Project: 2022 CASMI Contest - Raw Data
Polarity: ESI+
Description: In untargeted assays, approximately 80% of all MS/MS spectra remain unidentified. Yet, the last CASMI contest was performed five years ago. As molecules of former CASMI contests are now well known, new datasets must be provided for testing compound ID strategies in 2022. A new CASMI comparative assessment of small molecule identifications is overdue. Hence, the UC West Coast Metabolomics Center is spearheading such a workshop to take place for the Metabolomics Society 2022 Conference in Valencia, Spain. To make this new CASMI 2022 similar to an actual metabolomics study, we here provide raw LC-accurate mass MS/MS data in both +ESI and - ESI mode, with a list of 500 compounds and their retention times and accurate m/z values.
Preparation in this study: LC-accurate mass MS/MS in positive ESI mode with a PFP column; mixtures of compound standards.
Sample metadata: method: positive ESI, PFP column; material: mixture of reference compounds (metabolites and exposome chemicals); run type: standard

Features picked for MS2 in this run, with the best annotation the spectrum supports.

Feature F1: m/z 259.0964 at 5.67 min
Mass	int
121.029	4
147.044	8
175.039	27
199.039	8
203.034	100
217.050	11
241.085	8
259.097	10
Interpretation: The ion is C15H15O4+.
Fragment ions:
259.097 C15H15O4+ (precursor)
241.085 C15H13O3+ loss of H2O
217.050 C12H9O4+ loss of C3H6
203.034 C11H7O4+ loss of C4H8
199.039 C12H7O3+ loss of C3H8O
175.039 C10H7O3+ loss of C5H8O
147.044 C9H7O2+
121.029 C7H5O2+

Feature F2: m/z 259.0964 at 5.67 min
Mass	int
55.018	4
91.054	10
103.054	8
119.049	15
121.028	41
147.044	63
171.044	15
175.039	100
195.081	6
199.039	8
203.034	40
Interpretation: The ion is C15H15O4+.
Fragment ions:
203.034 C11H7O4+ loss of C4H8
199.039 C12H7O3+ loss of C3H8O
195.081 C14H11O+ loss of CH2O2 + H2O
175.039 C10H7O3+ loss of C5H8O
171.044 C11H7O2+ loss of C4H8O2
147.044 C9H7O2+
121.028 C7H5O2+
119.049 C8H7O+
103.054 C8H7+
91.054 C7H7+
55.018 C3H3O+

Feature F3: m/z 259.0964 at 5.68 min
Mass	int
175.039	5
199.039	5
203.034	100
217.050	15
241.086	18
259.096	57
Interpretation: The ion is C15H15O4+.
Fragment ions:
259.096 C15H15O4+ (precursor)
241.086 C15H13O3+ loss of H2O
217.050 C12H9O4+ loss of C3H6
203.034 C11H7O4+ loss of C4H8
199.039 C12H7O3+ loss of C3H8O
175.039 C10H7O3+ loss of C5H8O

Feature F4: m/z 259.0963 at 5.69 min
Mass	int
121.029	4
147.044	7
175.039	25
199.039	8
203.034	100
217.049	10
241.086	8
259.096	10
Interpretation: The ion is C15H15O4+.
Fragment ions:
259.096 C15H15O4+ (precursor)
241.086 C15H13O3+ loss of H2O
217.049 C12H9O4+ loss of C3H6
203.034 C11H7O4+ loss of C4H8
199.039 C12H7O3+ loss of C3H8O
175.039 C10H7O3+ loss of C5H8O
147.044 C9H7O2+
121.029 C7H5O2+

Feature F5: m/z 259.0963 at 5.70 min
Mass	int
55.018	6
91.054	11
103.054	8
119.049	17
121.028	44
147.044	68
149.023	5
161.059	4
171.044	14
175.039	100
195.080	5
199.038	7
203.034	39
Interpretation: The ion is C15H15O4+.
Fragment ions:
203.034 C11H7O4+ loss of C4H8
199.038 C12H7O3+ loss of C3H8O
195.080 C14H11O+ loss of CH2O2 + H2O
175.039 C10H7O3+ loss of C5H8O
171.044 C11H7O2+ loss of C4H8O2
161.059 C10H9O2+ loss of C5H6O2
149.023 C8H5O3+
147.044 C9H7O2+
121.028 C7H5O2+
119.049 C8H7O+
103.054 C8H7+
91.054 C7H7+
55.018 C3H3O+

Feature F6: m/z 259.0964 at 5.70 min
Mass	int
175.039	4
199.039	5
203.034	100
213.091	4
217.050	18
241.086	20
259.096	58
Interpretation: The ion is C15H15O4+.
Fragment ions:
259.096 C15H15O4+ (precursor)
241.086 C15H13O3+ loss of H2O
217.050 C12H9O4+ loss of C3H6
213.091 C14H13O2+ loss of CH2O2
203.034 C11H7O4+ loss of C4H8
199.039 C12H7O3+ loss of C3H8O
175.039 C10H7O3+ loss of C5H8O

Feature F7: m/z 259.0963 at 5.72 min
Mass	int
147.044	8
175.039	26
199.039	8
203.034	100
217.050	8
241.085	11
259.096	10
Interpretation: The ion is C15H15O4+.
Fragment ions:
259.096 C15H15O4+ (precursor)
241.085 C15H13O3+ loss of H2O
217.050 C12H9O4+ loss of C3H6
203.034 C11H7O4+ loss of C4H8
199.039 C12H7O3+ loss of C3H8O
175.039 C10H7O3+ loss of C5H8O
147.044 C9H7O2+

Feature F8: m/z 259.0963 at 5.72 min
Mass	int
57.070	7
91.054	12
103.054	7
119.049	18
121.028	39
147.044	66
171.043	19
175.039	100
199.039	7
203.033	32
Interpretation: The ion is C15H15O4+.
Fragment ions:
203.033 C11H7O4+ loss of C4H8
199.039 C12H7O3+ loss of C3H8O
175.039 C10H7O3+ loss of C5H8O
171.043 C11H7O2+ loss of C4H8O2
147.044 C9H7O2+
121.028 C7H5O2+
119.049 C8H7O+
103.054 C8H7+
91.054 C7H7+
57.070 C4H9+

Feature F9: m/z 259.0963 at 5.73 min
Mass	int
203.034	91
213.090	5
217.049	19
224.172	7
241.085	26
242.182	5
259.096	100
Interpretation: Likely formula C15H14O4 ([M+H]+, ion C15H15O4+).
Fragment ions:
259.096 C15H15O4+ (precursor)
241.085 C15H13O3+ loss of H2O
217.049 C12H9O4+ loss of C3H6
203.034 C11H7O4+ loss of C4H8
Possible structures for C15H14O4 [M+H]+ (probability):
9-hydroxy-alpha-lapachone, CC1(C)CCC2=C(O1)C(=O)c1c(O)cccc1C2=O (9%)
CC1(C)CCC2=C(O1)c1c(O)cccc1C(=O)C2=O (7%)
CC1(C)CCC2=C(O1)c1cc(O)ccc1C(=O)C2=O (6%)
CC1(C)CCC2=C(O1)c1ccc(O)cc1C(=O)C2=O (4%)
3,3-dimethyl-1,2-dihydrobenzo[f]chromene-7,9,10-trione, CC1(C)CCc2c(ccc3c2C(=O)C(=O)CC3=O)O1 (3%)
none of these (71%)

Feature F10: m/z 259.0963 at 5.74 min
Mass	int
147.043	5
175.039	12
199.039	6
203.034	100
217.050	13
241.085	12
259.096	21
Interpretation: Likely formula C15H14O4 ([M+H]+, ion C15H15O4+).
Fragment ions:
259.096 C15H15O4+ (precursor)
241.085 C15H13O3+ loss of H2O
217.050 C12H9O4+ loss of C3H6
203.034 C11H7O4+ loss of C4H8
199.039 C12H7O3+ loss of C3H8O
175.039 C10H7O3+ loss of C5H8O
147.043 C9H7O2+
Possible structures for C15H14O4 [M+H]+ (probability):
9-hydroxy-alpha-lapachone, CC1(C)CCC2=C(O1)C(=O)c1c(O)cccc1C2=O (9%)
CC1(C)CCC2=C(O1)c1c(O)cccc1C(=O)C2=O (7%)
CC1(C)CCC2=C(O1)c1cc(O)ccc1C(=O)C2=O (6%)
CC1(C)CCC2=C(O1)c1ccc(O)cc1C(=O)C2=O (4%)
3,3-dimethyl-1,2-dihydrobenzo[f]chromene-7,9,10-trione, CC1(C)CCc2c(ccc3c2C(=O)C(=O)CC3=O)O1 (3%)
none of these (71%)

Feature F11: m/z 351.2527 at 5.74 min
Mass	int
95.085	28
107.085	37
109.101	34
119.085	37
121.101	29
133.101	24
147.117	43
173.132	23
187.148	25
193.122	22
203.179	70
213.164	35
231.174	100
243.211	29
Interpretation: The ion is C21H35O4+.
Fragment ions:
243.211 C18H27+
231.174 C16H23O+
203.179 C15H23+
193.122 C12H17O2+
187.148 C14H19+
173.132 C13H17+
147.117 C11H15+
133.101 C10H13+
121.101 C9H13+
119.085 C9H11+
109.101 C8H13+
107.085 C8H11+
95.085 C7H11+

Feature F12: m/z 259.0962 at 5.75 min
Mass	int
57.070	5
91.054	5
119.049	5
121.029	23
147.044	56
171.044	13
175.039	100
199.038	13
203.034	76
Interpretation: The ion is C15H15O4+.
Fragment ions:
203.034 C11H7O4+ loss of C4H8
199.038 C12H7O3+ loss of C3H8O
175.039 C10H7O3+ loss of C5H8O
171.044 C11H7O2+ loss of C4H8O2
147.044 C9H7O2+
121.029 C7H5O2+
119.049 C8H7O+
91.054 C7H7+
57.070 C4H9+

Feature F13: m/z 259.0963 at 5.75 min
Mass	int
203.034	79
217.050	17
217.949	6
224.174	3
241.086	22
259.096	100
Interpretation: The ion is C15H15O4+.
Fragment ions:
259.096 C15H15O4+ (precursor)
241.086 C15H13O3+ loss of H2O
217.050 C12H9O4+ loss of C3H6
203.034 C11H7O4+ loss of C4H8

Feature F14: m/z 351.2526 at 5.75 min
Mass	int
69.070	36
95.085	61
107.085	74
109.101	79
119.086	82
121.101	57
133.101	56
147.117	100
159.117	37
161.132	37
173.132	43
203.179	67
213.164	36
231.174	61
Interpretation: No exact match. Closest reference: 3-HYDROXY-4-(SUCCIN-2-YL)-CARYOLANE delta-LACTONE, CC12CCC3C(CC3(C)C)C3(C1)OC(=O)CC(C(=O)O)C3CC2 ([M+H]+ 321.2060), shifted by +30.0470 (+C2H6). (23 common, 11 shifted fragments) So [M+H]+ of C21H34O4. Treat the relationship as a lead only.
Fragment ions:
231.174 C16H23O+
203.179 C15H23+
173.132 C13H17+
161.132 C12H17+
159.117 C12H15+
147.117 C11H15+
133.101 C10H13+
121.101 C9H13+
119.086 C9H11+
109.101 C8H13+
107.085 C8H11+
95.085 C7H11+
69.070 C5H9+

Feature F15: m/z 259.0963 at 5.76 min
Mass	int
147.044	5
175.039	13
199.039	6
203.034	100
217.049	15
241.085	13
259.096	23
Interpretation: The ion is C15H15O4+.
Fragment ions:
259.096 C15H15O4+ (precursor)
241.085 C15H13O3+ loss of H2O
217.049 C12H9O4+ loss of C3H6
203.034 C11H7O4+ loss of C4H8
199.039 C12H7O3+ loss of C3H8O
175.039 C10H7O3+ loss of C5H8O
147.044 C9H7O2+

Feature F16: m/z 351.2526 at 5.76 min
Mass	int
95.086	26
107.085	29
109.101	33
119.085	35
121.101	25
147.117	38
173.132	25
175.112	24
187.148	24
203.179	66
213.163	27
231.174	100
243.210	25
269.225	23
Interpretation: The ion is C21H35O4+.
Fragment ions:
243.210 C18H27+
231.174 C16H23O+
203.179 C15H23+
187.148 C14H19+
175.112 C12H15O+
173.132 C13H17+
147.117 C11H15+
121.101 C9H13+
119.085 C9H11+
109.101 C8H13+
107.085 C8H11+
95.086 C7H11+

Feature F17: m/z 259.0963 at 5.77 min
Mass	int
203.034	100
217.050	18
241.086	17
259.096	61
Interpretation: The ion is C15H15O4+.
Fragment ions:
259.096 C15H15O4+ (precursor)
241.086 C15H13O3+ loss of H2O
217.050 C12H9O4+ loss of C3H6
203.034 C11H7O4+ loss of C4H8

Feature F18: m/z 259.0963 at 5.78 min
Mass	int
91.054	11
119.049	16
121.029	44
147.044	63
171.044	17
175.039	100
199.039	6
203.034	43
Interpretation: The ion is C15H15O4+.
Fragment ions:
203.034 C11H7O4+ loss of C4H8
199.039 C12H7O3+ loss of C3H8O
175.039 C10H7O3+ loss of C5H8O
171.044 C11H7O2+ loss of C4H8O2
147.044 C9H7O2+
121.029 C7H5O2+
119.049 C8H7O+
91.054 C7H7+

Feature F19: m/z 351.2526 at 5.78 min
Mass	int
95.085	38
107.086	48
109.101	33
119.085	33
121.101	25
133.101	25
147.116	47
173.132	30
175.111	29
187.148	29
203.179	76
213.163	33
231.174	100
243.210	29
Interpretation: The ion is C21H35O4+.
Fragment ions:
243.210 C18H27+
231.174 C16H23O+
203.179 C15H23+
187.148 C14H19+
175.111 C12H15O+
173.132 C13H17+
147.116 C11H15+
133.101 C10H13+
121.101 C9H13+
119.085 C9H11+
109.101 C8H13+
107.086 C8H11+
95.085 C7H11+

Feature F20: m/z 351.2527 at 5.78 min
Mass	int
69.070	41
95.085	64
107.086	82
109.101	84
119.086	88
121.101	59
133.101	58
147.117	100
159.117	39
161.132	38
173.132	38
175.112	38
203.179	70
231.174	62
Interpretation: Level 3: related to the [M+H]+ ion of 3-HYDROXY-4-(SUCCIN-2-YL)-CARYOLANE delta-LACTONE, CC12CCC3C(CC3(C)C)C3(C1)OC(=O)CC(C(=O)O)C3CC2, with +C2H6 (+30.0470 Da). 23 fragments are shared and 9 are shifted. Likely C21H34O4, observed as [M+H]+. The link is tentative.
Fragment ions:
231.174 C16H23O+
203.179 C15H23+
173.132 C13H17+
161.132 C12H17+
159.117 C12H15+
147.117 C11H15+
133.101 C10H13+
121.101 C9H13+
119.086 C9H11+
109.101 C8H13+
107.086 C8H11+
95.085 C7H11+
69.070 C5H9+

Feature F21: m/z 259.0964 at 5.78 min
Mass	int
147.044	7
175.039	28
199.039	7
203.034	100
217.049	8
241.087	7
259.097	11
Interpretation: The ion is C15H15O4+.
Fragment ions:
259.097 C15H15O4+ (precursor)
217.049 C12H9O4+ loss of C3H6
203.034 C11H7O4+ loss of C4H8
199.039 C12H7O3+ loss of C3H8O
175.039 C10H7O3+ loss of C5H8O
147.044 C9H7O2+

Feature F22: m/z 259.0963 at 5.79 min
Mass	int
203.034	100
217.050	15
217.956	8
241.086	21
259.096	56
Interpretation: Likely formula C15H14O4 ([M+H]+, ion C15H15O4+).
Fragment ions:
259.096 C15H15O4+ (precursor)
241.086 C15H13O3+ loss of H2O
217.050 C12H9O4+ loss of C3H6
203.034 C11H7O4+ loss of C4H8
Possible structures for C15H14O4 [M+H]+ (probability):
9-hydroxy-alpha-lapachone, CC1(C)CCC2=C(O1)C(=O)c1c(O)cccc1C2=O (9%)
CC1(C)CCC2=C(O1)c1c(O)cccc1C(=O)C2=O (7%)
CC1(C)CCC2=C(O1)c1cc(O)ccc1C(=O)C2=O (6%)
CC1(C)CCC2=C(O1)c1ccc(O)cc1C(=O)C2=O (4%)
3,3-dimethyl-1,2-dihydrobenzo[f]chromene-7,9,10-trione, CC1(C)CCc2c(ccc3c2C(=O)C(=O)CC3=O)O1 (3%)
none of these (71%)

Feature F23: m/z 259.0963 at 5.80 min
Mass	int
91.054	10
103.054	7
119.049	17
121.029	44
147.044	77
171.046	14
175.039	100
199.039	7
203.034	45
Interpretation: The ion is C15H15O4+.
Fragment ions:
203.034 C11H7O4+ loss of C4H8
199.039 C12H7O3+ loss of C3H8O
175.039 C10H7O3+ loss of C5H8O
147.044 C9H7O2+
121.029 C7H5O2+
119.049 C8H7O+
103.054 C8H7+
91.054 C7H7+

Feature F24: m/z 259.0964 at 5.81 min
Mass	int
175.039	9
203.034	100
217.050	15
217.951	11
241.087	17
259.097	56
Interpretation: The ion is C15H15O4+.
Fragment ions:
259.097 C15H15O4+ (precursor)
217.050 C12H9O4+ loss of C3H6
203.034 C11H7O4+ loss of C4H8
175.039 C10H7O3+ loss of C5H8O

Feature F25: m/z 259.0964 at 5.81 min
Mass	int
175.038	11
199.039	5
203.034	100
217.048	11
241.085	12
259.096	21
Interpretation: Likely formula C15H14O4 ([M+H]+, ion C15H15O4+).
Fragment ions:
259.096 C15H15O4+ (precursor)
241.085 C15H13O3+ loss of H2O
217.048 C12H9O4+ loss of C3H6
203.034 C11H7O4+ loss of C4H8
199.039 C12H7O3+ loss of C3H8O
175.038 C10H7O3+ loss of C5H8O
Possible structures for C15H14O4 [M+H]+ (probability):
9-hydroxy-alpha-lapachone, CC1(C)CCC2=C(O1)C(=O)c1c(O)cccc1C2=O (9%)
CC1(C)CCC2=C(O1)c1c(O)cccc1C(=O)C2=O (7%)
CC1(C)CCC2=C(O1)c1cc(O)ccc1C(=O)C2=O (6%)
CC1(C)CCC2=C(O1)c1ccc(O)cc1C(=O)C2=O (4%)
3,3-dimethyl-1,2-dihydrobenzo[f]chromene-7,9,10-trione, CC1(C)CCc2c(ccc3c2C(=O)C(=O)CC3=O)O1 (3%)
none of these (71%)

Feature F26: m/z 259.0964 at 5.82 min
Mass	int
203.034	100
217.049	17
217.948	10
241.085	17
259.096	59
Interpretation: The ion is C15H15O4+.
Fragment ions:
259.096 C15H15O4+ (precursor)
241.085 C15H13O3+ loss of H2O
217.049 C12H9O4+ loss of C3H6
203.034 C11H7O4+ loss of C4H8

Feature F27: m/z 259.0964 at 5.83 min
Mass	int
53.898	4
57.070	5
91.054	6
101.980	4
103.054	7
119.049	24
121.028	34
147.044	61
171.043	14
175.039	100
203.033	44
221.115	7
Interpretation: Likely formula C15H14O4 ([M+H]+, ion C15H15O4+).
Fragment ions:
175.039 C10H7O3+ loss of C5H8O
171.043 C11H7O2+ loss of C4H8O2
147.044 C9H7O2+
121.028 C7H5O2+
119.049 C8H7O+
103.054 C8H7+
91.054 C7H7+
57.070 C4H9+
Possible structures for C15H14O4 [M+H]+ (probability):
9-hydroxy-alpha-lapachone, CC1(C)CCC2=C(O1)C(=O)c1c(O)cccc1C2=O (11%)
CC1(C)CCC2=C(O1)c1c(O)cccc1C(=O)C2=O (9%)
CC1(C)CCC2=C(O1)c1ccc(O)cc1C(=O)C2=O (8%)
CC1(C)CCC2=C(O1)c1cc(O)ccc1C(=O)C2=O (4%)
6-hydroxy-alpha-lapachone, CC1(C)CCC2=C(O1)C(=O)c1cccc(O)c1C2=O (3%)
none of these (65%)

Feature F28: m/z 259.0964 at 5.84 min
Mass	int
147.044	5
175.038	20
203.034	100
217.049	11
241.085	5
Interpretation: The ion is C15H15O4+.
Fragment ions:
241.085 C15H13O3+ loss of H2O
217.049 C12H9O4+ loss of C3H6
203.034 C11H7O4+ loss of C4H8
175.038 C10H7O3+ loss of C5H8O
147.044 C9H7O2+

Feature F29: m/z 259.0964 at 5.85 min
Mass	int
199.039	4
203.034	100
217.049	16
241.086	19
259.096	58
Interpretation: Likely formula C15H14O4 ([M+H]+, ion C15H15O4+).
Fragment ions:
259.096 C15H15O4+ (precursor)
241.086 C15H13O3+ loss of H2O
217.049 C12H9O4+ loss of C3H6
203.034 C11H7O4+ loss of C4H8
199.039 C12H7O3+ loss of C3H8O
Possible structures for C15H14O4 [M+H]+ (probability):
9-hydroxy-alpha-lapachone, CC1(C)CCC2=C(O1)C(=O)c1c(O)cccc1C2=O (9%)
CC1(C)CCC2=C(O1)c1c(O)cccc1C(=O)C2=O (7%)
CC1(C)CCC2=C(O1)c1cc(O)ccc1C(=O)C2=O (6%)
CC1(C)CCC2=C(O1)c1ccc(O)cc1C(=O)C2=O (4%)
3,3-dimethyl-1,2-dihydrobenzo[f]chromene-7,9,10-trione, CC1(C)CCc2c(ccc3c2C(=O)C(=O)CC3=O)O1 (3%)
none of these (71%)

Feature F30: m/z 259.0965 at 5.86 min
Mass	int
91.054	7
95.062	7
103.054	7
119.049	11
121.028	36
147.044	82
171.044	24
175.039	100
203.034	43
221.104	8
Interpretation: The ion is C15H15O4+.
Fragment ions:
203.034 C11H7O4+ loss of C4H8
175.039 C10H7O3+ loss of C5H8O
171.044 C11H7O2+ loss of C4H8O2
147.044 C9H7O2+
121.028 C7H5O2+
119.049 C8H7O+
103.054 C8H7+
91.054 C7H7+

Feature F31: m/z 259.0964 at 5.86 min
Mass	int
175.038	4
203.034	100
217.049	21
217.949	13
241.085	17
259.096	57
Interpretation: Likely formula C15H14O4 ([M+H]+, ion C15H15O4+).
Fragment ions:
259.096 C15H15O4+ (precursor)
241.085 C15H13O3+ loss of H2O
217.049 C12H9O4+ loss of C3H6
203.034 C11H7O4+ loss of C4H8
175.038 C10H7O3+ loss of C5H8O
Possible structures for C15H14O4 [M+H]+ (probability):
9-hydroxy-alpha-lapachone, CC1(C)CCC2=C(O1)C(=O)c1c(O)cccc1C2=O (9%)
CC1(C)CCC2=C(O1)c1c(O)cccc1C(=O)C2=O (7%)
CC1(C)CCC2=C(O1)c1cc(O)ccc1C(=O)C2=O (6%)
CC1(C)CCC2=C(O1)c1ccc(O)cc1C(=O)C2=O (4%)
3,3-dimethyl-1,2-dihydrobenzo[f]chromene-7,9,10-trione, CC1(C)CCc2c(ccc3c2C(=O)C(=O)CC3=O)O1 (3%)
none of these (71%)

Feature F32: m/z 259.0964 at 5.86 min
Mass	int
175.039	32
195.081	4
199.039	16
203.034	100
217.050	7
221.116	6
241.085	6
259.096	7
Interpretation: Likely formula C15H14O4 ([M+H]+, ion C15H15O4+).
Fragment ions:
259.096 C15H15O4+ (precursor)
241.085 C15H13O3+ loss of H2O
217.050 C12H9O4+ loss of C3H6
203.034 C11H7O4+ loss of C4H8
199.039 C12H7O3+ loss of C3H8O
175.039 C10H7O3+ loss of C5H8O
Possible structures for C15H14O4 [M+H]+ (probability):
9-hydroxy-alpha-lapachone, CC1(C)CCC2=C(O1)C(=O)c1c(O)cccc1C2=O (9%)
CC1(C)CCC2=C(O1)c1c(O)cccc1C(=O)C2=O (7%)
CC1(C)CCC2=C(O1)c1cc(O)ccc1C(=O)C2=O (6%)
CC1(C)CCC2=C(O1)c1ccc(O)cc1C(=O)C2=O (4%)
3,3-dimethyl-1,2-dihydrobenzo[f]chromene-7,9,10-trione, CC1(C)CCc2c(ccc3c2C(=O)C(=O)CC3=O)O1 (3%)
none of these (71%)

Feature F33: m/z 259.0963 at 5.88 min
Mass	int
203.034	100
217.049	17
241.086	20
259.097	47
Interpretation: The ion is C15H15O4+.
Fragment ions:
259.097 C15H15O4+ (precursor)
241.086 C15H13O3+ loss of H2O
217.049 C12H9O4+ loss of C3H6
203.034 C11H7O4+ loss of C4H8
